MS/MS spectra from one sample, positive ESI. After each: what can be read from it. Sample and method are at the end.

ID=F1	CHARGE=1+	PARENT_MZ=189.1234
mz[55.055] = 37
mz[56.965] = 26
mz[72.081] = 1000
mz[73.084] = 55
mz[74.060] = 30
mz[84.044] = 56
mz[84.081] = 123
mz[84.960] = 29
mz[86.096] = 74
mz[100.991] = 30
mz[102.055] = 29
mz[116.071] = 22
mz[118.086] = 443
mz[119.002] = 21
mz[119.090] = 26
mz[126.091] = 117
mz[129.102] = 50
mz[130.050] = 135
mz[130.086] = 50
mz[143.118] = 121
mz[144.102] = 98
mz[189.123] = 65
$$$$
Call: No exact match. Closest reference: Gly-Val, CC(C)C(NC(=O)CN)C(=O)O ([M+H]+ 175.1077), shifted by +14.0157 (+CH2). Likely C8H16N2O3, observed as [M+H]+. The scaffold is a hypothesis. Observed at 25 s.
Fragment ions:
- 55.055 = C4H7+ (C4H10N2O3 lost)
- 72.081 = C4H10N+ (C4H7NO3 lost)
- 84.044 = C4H6NO+ (C4H11NO2 lost)
- 84.081 = C5H10N+ (C3H7NO3 lost)
- 86.096 = C5H12N+ (C3H5NO3 lost)
- 116.071 = C5H10NO2+ (C3H7NO lost)
- 118.086 = C5H12NO2+ (C3H5NO lost)
- 129.102 = C6H13N2O+ (C2H4O2 lost)
- 130.086 = C6H12NO2+ (C2H5NO lost)
- 143.118 = C7H15N2O+ (CH2O2 lost)
- 144.102 = C7H14NO2+ (CH3NO lost)
- 189.123 = C8H17N2O3+ (precursor)

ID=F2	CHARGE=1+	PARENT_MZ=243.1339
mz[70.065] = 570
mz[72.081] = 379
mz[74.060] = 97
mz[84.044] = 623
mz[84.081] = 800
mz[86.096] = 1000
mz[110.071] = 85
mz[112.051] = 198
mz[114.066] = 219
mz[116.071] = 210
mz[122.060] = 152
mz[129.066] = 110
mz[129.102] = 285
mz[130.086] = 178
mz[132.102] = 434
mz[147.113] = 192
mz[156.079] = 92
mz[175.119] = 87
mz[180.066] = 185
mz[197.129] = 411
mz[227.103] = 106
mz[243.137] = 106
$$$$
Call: Ion formula C11H19N2O4+; adduct and structure open. (p = 1.00). Observed at 46 s.
Fragment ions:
- 70.065 = C4H8N+ (C7H11NO4 lost)
- 72.081 = C4H10N+ (C7H9NO4 lost)
- 74.060 = C3H8NO+ (C8H11NO3 lost)
- 84.044 = C4H6NO+ (C7H13NO3 lost)
- 84.081 = C5H10N+ (C6H9NO4 lost)
- 86.096 = C5H12N+ (C6H7NO4 lost)
- 116.071 = C5H10NO2+ (C6H9NO2 lost)
- 122.060 = C7H8NO+ (C4H11NO3 lost)
- 129.066 = C5H9N2O2+ (C6H10O2 lost)
- 129.102 = C6H13N2O+ (C5H6O3 lost)
- 130.086 = C6H12NO2+ (C5H7NO2 lost)
- 132.102 = C6H14NO2+ (C5H5NO2 lost)
- 147.113 = C6H15N2O2+ (C5H4O2 lost)
- 180.066 = C9H10NO3+ (C2H9NO lost)
- 197.129 = C10H17N2O2+ (CH2O2 lost)
- 227.103 = C10H15N2O4+ (CH4 lost)

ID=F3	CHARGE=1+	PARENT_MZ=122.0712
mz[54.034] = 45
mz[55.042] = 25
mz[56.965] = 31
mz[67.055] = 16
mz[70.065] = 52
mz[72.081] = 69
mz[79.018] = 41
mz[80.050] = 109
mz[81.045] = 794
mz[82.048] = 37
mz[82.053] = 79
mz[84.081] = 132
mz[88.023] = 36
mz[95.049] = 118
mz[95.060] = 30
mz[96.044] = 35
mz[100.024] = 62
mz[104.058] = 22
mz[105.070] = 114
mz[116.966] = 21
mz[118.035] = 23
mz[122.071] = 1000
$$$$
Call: Ion formula C6H8N3+; adduct and structure open. (p = 1.00). Observed at 47 s.
Fragment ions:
- 54.034 = C3H4N+ (C3H4N2 lost)
- 80.050 = C5H6N+ (CH2N2 lost)
- 81.045 = C4H5N2+ (C2H3N lost)
- 122.071 = C6H8N3+ (precursor)

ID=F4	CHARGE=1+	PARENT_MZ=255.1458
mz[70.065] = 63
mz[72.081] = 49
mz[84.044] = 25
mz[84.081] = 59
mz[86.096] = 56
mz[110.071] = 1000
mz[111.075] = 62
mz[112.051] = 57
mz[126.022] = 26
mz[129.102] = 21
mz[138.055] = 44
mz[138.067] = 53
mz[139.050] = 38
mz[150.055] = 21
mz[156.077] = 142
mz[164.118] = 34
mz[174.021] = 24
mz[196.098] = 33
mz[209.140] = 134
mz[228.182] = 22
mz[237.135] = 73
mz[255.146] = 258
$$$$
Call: Ion formula C11H19N4O3+; adduct and structure open. (p = 1.00). Observed at 51 s.
Fragment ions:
- 70.065 = C4H8N+ (C7H11N3O3 lost)
- 72.081 = C4H10N+ (C7H9N3O3 lost)
- 84.081 = C5H10N+ (C6H9N3O3 lost)
- 86.096 = C5H12N+ (C6H7N3O3 lost)
- 110.071 = C5H8N3+ (C6H11NO3 lost)
- 112.051 = C4H6N3O+ (C7H13NO2 lost)
- 138.055 = C7H8NO2+ (C4H11N3O lost)
- 138.067 = C6H8N3O+ (C5H11NO2 lost)
- 156.077 = C6H10N3O2+ (C5H9NO lost)
- 209.140 = C10H17N4O+ (CH2O2 lost)
- 237.135 = C11H17N4O2+ (H2O lost)
- 255.146 = C11H19N4O3+ (precursor)

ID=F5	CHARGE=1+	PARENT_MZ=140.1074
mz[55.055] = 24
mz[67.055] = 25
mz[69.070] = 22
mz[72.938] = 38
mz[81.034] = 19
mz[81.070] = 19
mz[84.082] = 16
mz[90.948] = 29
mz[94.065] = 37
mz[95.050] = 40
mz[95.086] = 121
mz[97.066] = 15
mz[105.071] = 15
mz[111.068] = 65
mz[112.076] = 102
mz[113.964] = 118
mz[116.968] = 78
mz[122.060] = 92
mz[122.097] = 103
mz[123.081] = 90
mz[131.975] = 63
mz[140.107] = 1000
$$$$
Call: Ion formula C8H14NO+; adduct and structure open. (p = 0.91). Observed at 151 s.
Fragment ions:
- 55.055 = C4H7+ (C4H7NO lost)
- 67.055 = C5H7+ (C3H7NO lost)
- 69.070 = C5H9+ (C3H5NO lost)
- 81.034 = C5H5O+ (C3H9N lost)
- 81.070 = C6H9+ (C2H5NO lost)
- 84.082 = C5H10N+ (C3H4O lost)
- 94.065 = C6H8N+ (C2H6O lost)
- 95.050 = C6H7O+ (C2H7N lost)
- 95.086 = C7H11+ (CH3NO lost)
- 97.066 = C6H9O+ (C2H5N lost)
- 105.071 = C8H9+ (H2O + NH3 lost)
- 112.076 = C6H10NO+ (C2H4 lost)
- 122.097 = C8H12N+ (H2O lost)
- 123.081 = C8H11O+ (NH3 lost)
- 140.107 = C8H14NO+ (precursor)

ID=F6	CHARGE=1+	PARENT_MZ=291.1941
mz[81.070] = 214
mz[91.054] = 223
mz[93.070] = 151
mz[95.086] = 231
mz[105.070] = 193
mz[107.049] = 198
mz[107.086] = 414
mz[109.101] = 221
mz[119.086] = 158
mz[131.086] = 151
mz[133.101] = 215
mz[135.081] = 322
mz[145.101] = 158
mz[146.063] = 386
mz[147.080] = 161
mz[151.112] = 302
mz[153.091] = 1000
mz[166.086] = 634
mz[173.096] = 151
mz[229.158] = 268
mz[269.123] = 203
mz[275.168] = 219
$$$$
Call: Ion formula C18H27O3+; adduct and structure open. (p = 1.00). Observed at 190 s.
Fragment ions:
- 81.070 = C6H9+
- 91.054 = C7H7+
- 93.070 = C7H9+ (C11H18O3 lost)
- 95.086 = C7H11+ (C11H16O3 lost)
- 105.070 = C8H9+ (C10H18O3 lost)
- 107.049 = C7H7O+ (C11H20O2 lost)
- 107.086 = C8H11+ (C10H16O3 lost)
- 109.101 = C8H13+ (C10H14O3 lost)
- 119.086 = C9H11+ (C9H16O3 lost)
- 131.086 = C10H11+ (C8H16O3 lost)
- 133.101 = C10H13+ (C8H14O3 lost)
- 135.081 = C9H11O+ (C9H16O2 lost)
- 145.101 = C11H13+ (C7H14O3 lost)
- 147.080 = C10H11O+ (C8H16O2 lost)
- 151.112 = C10H15O+ (C8H12O2 lost)
- 153.091 = C9H13O2+ (C9H14O lost)
- 173.096 = C12H13O+ (C6H14O2 lost)
- 229.158 = C16H21O+ (C2H6O2 lost)

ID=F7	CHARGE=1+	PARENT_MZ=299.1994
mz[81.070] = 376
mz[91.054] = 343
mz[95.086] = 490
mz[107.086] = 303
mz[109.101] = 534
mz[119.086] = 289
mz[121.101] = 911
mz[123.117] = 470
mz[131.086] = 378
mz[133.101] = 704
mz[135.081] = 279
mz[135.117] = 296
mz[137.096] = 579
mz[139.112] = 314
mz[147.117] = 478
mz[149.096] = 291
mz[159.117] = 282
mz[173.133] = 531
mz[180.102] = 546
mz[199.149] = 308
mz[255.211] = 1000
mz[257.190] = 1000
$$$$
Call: Ion formula C20H27O2+; adduct and structure open. (p = 0.99). Observed at 297 s.
Chance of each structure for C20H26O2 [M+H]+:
- CC(C=CC1=CCC2CC1C2(C)C)=CC=CC(C)=CC(=O)O 10%
- 3,4-didehydroretinoic acid, CC(C=CC1=C(C)C=CCC1(C)C)=CC=CC(C)=CC(=O)O 8%
- none of these 82%
Fragment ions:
- 81.070 = C6H9+
- 91.054 = C7H7+
- 95.086 = C7H11+
- 107.086 = C8H11+ (C12H16O2 lost)
- 109.101 = C8H13+ (C12H14O2 lost)
- 119.086 = C9H11+ (C11H16O2 lost)
- 121.101 = C9H13+ (C11H14O2 lost)
- 123.117 = C9H15+ (C11H12O2 lost)
- 131.086 = C10H11+ (C10H16O2 lost)
- 133.101 = C10H13+ (C10H14O2 lost)
- 135.081 = C9H11O+ (C11H16O lost)
- 135.117 = C10H15+ (C10H12O2 lost)
- 137.096 = C9H13O+ (C11H14O lost)
- 139.112 = C9H15O+ (C11H12O lost)
- 147.117 = C11H15+ (C9H12O2 lost)
- 149.096 = C10H13O+ (C10H14O lost)
- 159.117 = C12H15+ (C8H12O2 lost)
- 173.133 = C13H17+ (C7H10O2 lost)
- 199.149 = C15H19+ (C5H8O2 lost)
- 255.211 = C19H27+ (CO2 lost)
- 257.190 = C18H25O+ (C2H2O lost)

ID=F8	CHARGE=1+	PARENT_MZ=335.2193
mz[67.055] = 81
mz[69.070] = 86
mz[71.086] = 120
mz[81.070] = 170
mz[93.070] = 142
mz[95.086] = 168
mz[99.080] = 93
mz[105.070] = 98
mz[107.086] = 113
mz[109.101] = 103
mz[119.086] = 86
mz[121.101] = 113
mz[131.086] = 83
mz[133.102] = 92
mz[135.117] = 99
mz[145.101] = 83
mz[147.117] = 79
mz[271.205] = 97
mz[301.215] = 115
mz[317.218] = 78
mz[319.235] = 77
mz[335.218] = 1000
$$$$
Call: Formula C18H32O4 ([M+Na]+), rings plus double bonds: 3. No structure assigned. Observed at 297 s.
Fragment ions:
- 67.055 = C5H7+
- 69.070 = C5H9+
- 71.086 = C5H11+
- 81.070 = C6H9+
- 93.070 = C7H9+
- 95.086 = C7H11+
- 99.080 = C6H11O+
- 105.070 = C8H9+
- 107.086 = C8H11+
- 109.101 = C8H13+
- 119.086 = C9H11+
- 121.101 = C9H13+
- 131.086 = C10H11+
- 133.102 = C10H13+
- 135.117 = C10H15+
- 145.101 = C11H13+ (C7H19NaO4 lost)
- 147.117 = C11H15+ (C7H17NaO4 lost)
- 271.205 = C17H28NaO+ (CH2O2 + H2O lost)
- 335.218 = C18H32NaO4+ (precursor)

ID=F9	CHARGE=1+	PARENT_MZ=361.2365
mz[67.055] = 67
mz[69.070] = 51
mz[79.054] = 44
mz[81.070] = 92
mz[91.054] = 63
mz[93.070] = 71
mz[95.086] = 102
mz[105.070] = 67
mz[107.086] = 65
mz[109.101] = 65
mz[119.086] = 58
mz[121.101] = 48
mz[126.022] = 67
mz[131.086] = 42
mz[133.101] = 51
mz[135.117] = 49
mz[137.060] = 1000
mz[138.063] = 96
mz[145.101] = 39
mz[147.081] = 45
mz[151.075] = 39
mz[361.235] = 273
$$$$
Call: Best ion formula, uncertain: C22H33O4+. (p = 0.82). Observed at 306 s.
Fragment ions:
- 67.055 = C5H7+
- 69.070 = C5H9+
- 79.054 = C6H7+
- 81.070 = C6H9+
- 91.054 = C7H7+
- 93.070 = C7H9+
- 95.086 = C7H11+
- 105.070 = C8H9+
- 107.086 = C8H11+
- 109.101 = C8H13+
- 119.086 = C9H11+
- 121.101 = C9H13+
- 131.086 = C10H11+
- 133.101 = C10H13+
- 135.117 = C10H15+
- 137.060 = C8H9O2+
- 147.081 = C10H11O+
- 361.235 = C22H33O4+ (precursor)

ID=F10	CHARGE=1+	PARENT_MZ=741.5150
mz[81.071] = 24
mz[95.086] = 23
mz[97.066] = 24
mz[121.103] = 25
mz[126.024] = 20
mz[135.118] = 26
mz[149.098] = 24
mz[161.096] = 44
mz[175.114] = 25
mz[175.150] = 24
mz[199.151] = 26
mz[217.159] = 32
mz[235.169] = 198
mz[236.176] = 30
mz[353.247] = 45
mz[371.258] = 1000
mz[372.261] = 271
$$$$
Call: Level 3: C24H34O3 | [2M+H]+ | 3-Oxochola-4,6-dien-24-oic Acid or isomer | CC(CCC(=O)O)C1CCC2C3C=CC4=CC(=O)CCC4(C)C3CCC12C. Observed at 316 s.
Fragment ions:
- 217.159 = C15H21O+
- 235.169 = C15H23O2+
- 353.247 = C24H33O2+
- 371.258 = C24H35O3+

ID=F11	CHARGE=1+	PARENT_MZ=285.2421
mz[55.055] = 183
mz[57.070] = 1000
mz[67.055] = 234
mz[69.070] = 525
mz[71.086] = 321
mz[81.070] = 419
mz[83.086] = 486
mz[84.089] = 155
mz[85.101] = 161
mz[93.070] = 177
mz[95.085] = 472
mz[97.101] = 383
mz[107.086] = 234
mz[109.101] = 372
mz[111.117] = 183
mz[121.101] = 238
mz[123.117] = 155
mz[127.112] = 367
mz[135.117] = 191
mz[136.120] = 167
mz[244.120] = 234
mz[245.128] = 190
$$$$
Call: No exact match. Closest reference: 3-hydroxystearic acid, CCCCCCCCCCCCCCCC(O)CC(=O)O ([M+H-H2O]+ 283.2632), shifted by +1.9793 (+O -CH2). Ion formula C17H33O3+. Treat the relationship as a lead only. Observed at 325 s.
Fragment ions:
- 55.055 = C4H7+
- 57.070 = C4H9+
- 67.055 = C5H7+
- 69.070 = C5H9+
- 71.086 = C5H11+
- 81.070 = C6H9+
- 83.086 = C6H11+
- 85.101 = C6H13+
- 93.070 = C7H9+ (C10H24O3 lost)
- 95.085 = C7H11+ (C10H22O3 lost)
- 97.101 = C7H13+ (C10H20O3 lost)
- 107.086 = C8H11+ (C9H22O3 lost)
- 109.101 = C8H13+ (C9H20O3 lost)
- 111.117 = C8H15+ (C9H18O3 lost)
- 121.101 = C9H13+ (C8H20O3 lost)
- 123.117 = C9H15+ (C8H18O3 lost)
- 127.112 = C8H15O+ (C9H18O2 lost)
- 135.117 = C10H15+ (C7H18O3 lost)

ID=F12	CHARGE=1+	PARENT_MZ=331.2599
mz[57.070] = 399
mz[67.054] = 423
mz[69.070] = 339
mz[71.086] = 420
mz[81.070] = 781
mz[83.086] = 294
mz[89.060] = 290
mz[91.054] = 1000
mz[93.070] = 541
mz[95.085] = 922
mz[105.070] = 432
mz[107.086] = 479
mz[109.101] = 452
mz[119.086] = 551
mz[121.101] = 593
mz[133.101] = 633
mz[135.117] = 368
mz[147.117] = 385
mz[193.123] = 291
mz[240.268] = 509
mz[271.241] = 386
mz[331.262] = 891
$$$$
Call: Ion formula C22H35O2+; adduct and structure open. (p = 1.00). Observed at 334 s.
Fragment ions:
- 57.070 = C4H9+
- 67.054 = C5H7+
- 69.070 = C5H9+
- 71.086 = C5H11+
- 81.070 = C6H9+
- 83.086 = C6H11+
- 91.054 = C7H7+
- 93.070 = C7H9+
- 95.085 = C7H11+
- 105.070 = C8H9+
- 107.086 = C8H11+
- 109.101 = C8H13+
- 119.086 = C9H11+
- 121.101 = C9H13+
- 133.101 = C10H13+ (C12H22O2 lost)
- 135.117 = C10H15+ (C12H20O2 lost)
- 147.117 = C11H15+ (C11H20O2 lost)
- 193.123 = C12H17O2+ (C10H18 lost)
- 271.241 = C20H31+ (C2H4O2 lost)
- 331.262 = C22H35O2+ (precursor)

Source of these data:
Species: Mus musculus
Mass spectrometer: Q-Exactive
Preparation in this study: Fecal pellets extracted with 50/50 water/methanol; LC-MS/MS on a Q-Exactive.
Latitude and longitude as deposited: 32.84 N, 117.26 W
Setting: On counter
Treatment: room air control
Material: feces
Cage: 8
Genotype: LDLR knockout
Extract: 50/50 water/methanol
Medium: high-fat diet
Time: collection 13
Dose: 6 weeks
Data set: Mouse Fecal Metabolites
Accession: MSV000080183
